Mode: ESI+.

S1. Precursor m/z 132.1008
132.1022|999 C6H14NO2+ precursor
86.0973|691 C5H12N+ loss of CH2O2
86.0788|207
122.0235|152
-> Likely formula C6H13NO2 ([M+H]+, ion C6H14NO2+). Confidence 0.92. Elutes at 284 s.
Possible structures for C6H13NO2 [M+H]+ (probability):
Isoleucine, CCC(C)C(N)C(=O)O, p=0.30
Leucine, CC(C)CC(N)C(=O)O, p=0.04
none of these, p=0.66

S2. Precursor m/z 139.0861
139.0872|999 C7H11N2O+ precursor
121.0754|305 C7H9N2+ loss of H2O
111.0534|243 C5H7N2O+ loss of C2H4
109.0792|140
-> Likely formula C7H10N2O ([M+H]+, ion C7H11N2O+). Confidence 0.90. Elutes at 353 s.
Possible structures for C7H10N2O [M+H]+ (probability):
3-(2-methyl-1H-imidazol-5-yl)prop-2-en-1-ol, Cc1ncc(C=CCO)[nH]1, p=0.37
(4-prop-2-enyl-1H-imidazol-5-yl)methanol, C=CCc1nc[nH]c1CO, p=0.07
3-cyclopropyl-4,5-dihydro-1H-pyrazole-5-carbaldehyde, O=CC1CC(C2CC2)=NN1, p=0.06
none of these, p=0.50

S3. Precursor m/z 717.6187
341.3012|999 C21H41O3+
359.3111|693 C21H43O4+
267.2661|497 C18H35O+
342.3042|226
360.3153|164
285.2787|124 C18H37O2+
268.2718|88
361.3198|53
341.2390|50
109.1062|46
-> Composition C42H85O8+; not identified further. This ion alone may not settle the call. Confidence 0.96. Elutes at 471 s.

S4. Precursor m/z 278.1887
278.1884|999 C20H24N+ precursor
233.1304|167 C18H17+ loss of C2H7N
191.0791|75
205.1001|48 C16H13+ loss of C4H11N
234.1313|46
91.0550|40 C7H7+
105.0687|40 C8H9+
117.0685|40 C9H9+
179.0831|34
218.1075|28
-> Composition C20H24N+; not identified further. Confidence 0.98. Elutes at 249 s.

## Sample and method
Mass spectrometer: maXis
Run details: run type: blank
Dataset: Staphylococcus healthy skin isolates
